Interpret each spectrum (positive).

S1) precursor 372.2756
strong (>30%): 283.2048 [C20H27O+ loss of H11NO4] 301.2159 [C20H29O2+ loss of H9NO3]
medium (5-30%): 81.0702 [C6H9+] 87.0440 105.0699 [C8H9+] 117.0701 [C9H9+] 119.0858 [C9H11+] 131.0856 [C10H11+] 157.1014 [C12H13+] 171.1168 [C13H15+] 257.1897 [C18H25O+] 265.2190 275.2009 [C18H27O2+ loss of C2H11NO3] 319.2264 [C20H31O3+ loss of 2 H2O + NH3]
Result: Tentative: dinoprost (C20H34O5, [M+NH4]+), CCCCCC(O)C=CC1C(O)CC(O)C1CC=CCCCC(=O)O, or a close isomer. Compound class: Fatty Acyls. RT 4.4 min.

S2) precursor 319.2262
strong (>30%): 87.0442 [C4H7O2+] 131.0856 [C10H11+] 157.1012 [C12H13+] 171.1169 [C13H15+] 275.2004 [C18H27O2+ loss of C2H4O] 283.2054 [C20H27O+ loss of 2 H2O] 301.2156 [C20H29O2+ loss of H2O] 319.2256 [C20H31O3+ (precursor)]
medium (5-30%): 93.0700 [C7H9+] 117.0698 [C9H9+] 119.0857 [C9H11+] 185.0961 187.1112 [C13H15O+] 199.1119
Result: Ion formula C20H31O3+; adduct and structure open. Estimated probability 1.00. Co-elutes with S1, which gives this ion as a fragment: possibly formed in the source. RT 4.4 min.

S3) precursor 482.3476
strong (>30%): 95.0857 [C7H11+] 109.1013 [C8H13+] 126.0220 135.1168 [C10H15+] 147.1172 [C11H15+] 149.1330 [C11H17+] 159.1171 [C12H15+] 161.1327 [C12H17+] 162.1127 [C7H16NO3+] 201.1642 [C15H21+] 253.1956 [C19H25+] 411.2894 [C27H39O3+ loss of H9NO3] 429.3004 [C27H41O4+ loss of 2 H2O + NH3] 464.2838
Result: Ion formula C27H48NO6+; adduct and structure open. Class: Steroids and steroid derivatives. Estimated probability 0.98. RT 4.8 min.

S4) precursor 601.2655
strong (>30%): 299.1387 [C17H19N2O3+]
medium (5-30%): 243.1127 [C14H15N2O2+] 285.1231 [C16H17N2O3+] 300.1424 303.1336 [C16H19N2O4+]
weak (<5%): 271.1451 301.1549
Result: Ion formula C33H37N4O7+; adduct and structure open. Class: Tetrapyrroles and derivatives. Estimated probability 0.95. RT 4.8 min.

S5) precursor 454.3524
strong (>30%): 85.0285 [C4H5O2+]
medium (5-30%): 60.0812 [C3H10N+] 67.0545 [C5H7+] 81.0700 [C6H9+] 93.0700 [C7H9+] 95.0857 [C7H11+] 109.1011 [C8H13+] 121.1012 [C9H13+] 133.1008 [C10H13+] 144.1019 [C7H14NO2+] 145.1013 [C11H13+] 147.1167 [C11H15+] 159.1171 [C12H15+] 275.2001
Result: [M+H]+ of CAR 19:2;O, C26H47NO5 (rule-based lipid annotation). RT 4.9 min.

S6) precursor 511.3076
strong (>30%): 123.1170 [C9H15+] 253.1955 [C19H25+] 377.3206 395.3305 413.3413 [C28H45O2+ loss of H2O4S] 431.3542
medium (5-30%): 81.0701 95.0855 109.1012 [C8H13+] 119.0854 [C9H11+] 145.1012 [C11H13+] 147.1167 [C11H15+] 159.1171 [C12H15+] 255.2107 [C19H27+]
Result: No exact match. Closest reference: a known compound, CC(CCCC(C)(O)COS(=O)(=O)O)C1CCC2C3C(O)CC4CC(O)CCC4(C)C3CC(O)C12C ([M+H-2H2O]+ 497.2931), shifted by +14.0157 (+CH2). Ion formula C28H47O6S+. Reads as one more CH2 (methylated form or homolog). The link is tentative. RT 5.0 min.

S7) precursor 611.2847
strong (>30%): 202.0839 [C10H13NNaO2+] 311.1361 323.1366
medium (5-30%): 144.0421 [C7H7NNaO+] 188.0683 [C9H11NNaO2+] 190.0838 [C9H13NNaO2+] 312.1394 611.2842 [C33H40N4NaO6+ (precursor)]
weak (<5%): 203.0871 279.1457 324.1388 488.2158 [C26H31N3NaO5+]
Result: Likely formula C33H40N4O6 ([M+Na]+, ion C33H40N4NaO6+). Class: Tetrapyrroles and derivatives. Estimated probability 0.96. RT 5.0 min.
Ranked candidates for C33H40N4O6 [M+Na]+: C=CC1=C(C)C(Cc2[nH]c(Cc3[nH]c(CC4NC(=O)C(C)=C4C=C)c(C)c3CCC(=O)O)c(CCC(=O)O)c2C)NC1=O: 0.48; C=CC1=C(C)C(Cc2[nH]c(Cc3[nH]c(CC4NC(=O)C(C=C)=C4C)c(C)c3CCC(=O)O)c(CCC(=O)O)c2C)NC1=O (in silico): 0.07; not listed: 0.45

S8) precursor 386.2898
strong (>30%): 105.0700 [C8H9+] 386.2905 [C21H40NO5+ (precursor)]
medium (5-30%): 60.0812 [C3H10N+] 67.0546 [C5H7+] 81.0701 [C6H9+] 83.0857 [C6H11+] 85.0285 [C4H5O2+] 95.0856 [C7H11+] 109.1013 [C8H13+] 121.0649 [C8H9O+] 123.1169 [C9H15+] 165.1639 [C12H21+] 183.1745 [C12H23O+] 229.1084
Result: Ion formula C21H40NO5+; adduct and structure open. Estimated probability 0.93. RT 5.1 min.

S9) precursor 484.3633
strong (>30%): 162.1126 [C7H16NO3+] 413.3053 [C27H41O3+ loss of H9NO3] 431.3157 [C27H43O4+ loss of 2 H2O + NH3]
medium (5-30%): 145.1014 [C11H13+] 159.1171 [C12H15+] 213.1640 [C16H21+] 227.1794 [C17H23+] 367.2998 [C26H39O+] 414.3087
weak (<5%): 113.0962 [C7H13O+] 147.1167 [C11H15+] 253.1953 [C19H25+] 255.2105 [C19H27+] 432.3186
Result: Ion formula C27H50NO6+; adduct and structure open. Class: Steroids and steroid derivatives. Estimated probability 0.99. RT 5.2 min.

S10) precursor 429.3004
strong (>30%): 253.1953 [C19H25+] 411.2889 [C27H39O3+ loss of H2O]
medium (5-30%): 81.0700 [C6H9+] 95.0855 [C7H11+] 105.0698 [C8H9+] 107.0854 [C8H11+] 109.1012 [C8H13+] 133.1010 [C10H13+] 145.1013 [C11H13+] 159.1170 [C12H15+] 199.1486 [C15H19+] 213.1643 [C16H21+] 383.2971 412.2925
Result: Ion formula C27H41O4+; adduct and structure open. Class: Steroids and steroid derivatives. Estimated probability 1.00. RT 5.3 min.

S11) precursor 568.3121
strong (>30%): 151.0755 [C9H11O2+]
medium (5-30%): 141.0185 [C6H5O4+] 162.1127 [C7H16NO3+] 175.0753 [C11H11O2+] 191.1071 [C12H15O2+] 217.0857 [C13H13O3+] 247.0968 [C14H15O4+] 291.0864 [C15H15O6+] 357.2444 [C23H33O3+] 453.3333 471.3469
weak (<5%): 95.0856 219.1752 375.2516
Result: Ion formula C29H46NO10+; adduct and structure open. Estimated probability 0.99. RT 5.3 min.

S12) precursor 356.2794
strong (>30%): 85.0285 [C4H5O2+] 90.9767 356.2803 [C20H38NO4+ (precursor)]
medium (5-30%): 60.0812 [C3H10N+] 97.1012 [C7H13+] 220.9348 297.2040
weak (<5%): 55.0548 69.0704 83.0854 [C6H11+] 95.0854 158.9632 177.1631 195.1746
Result: Likely formula C20H37NO4 ([M+H]+, ion C20H38NO4+). Class: Fatty Acyls. Estimated probability 0.91. RT 5.3 min.
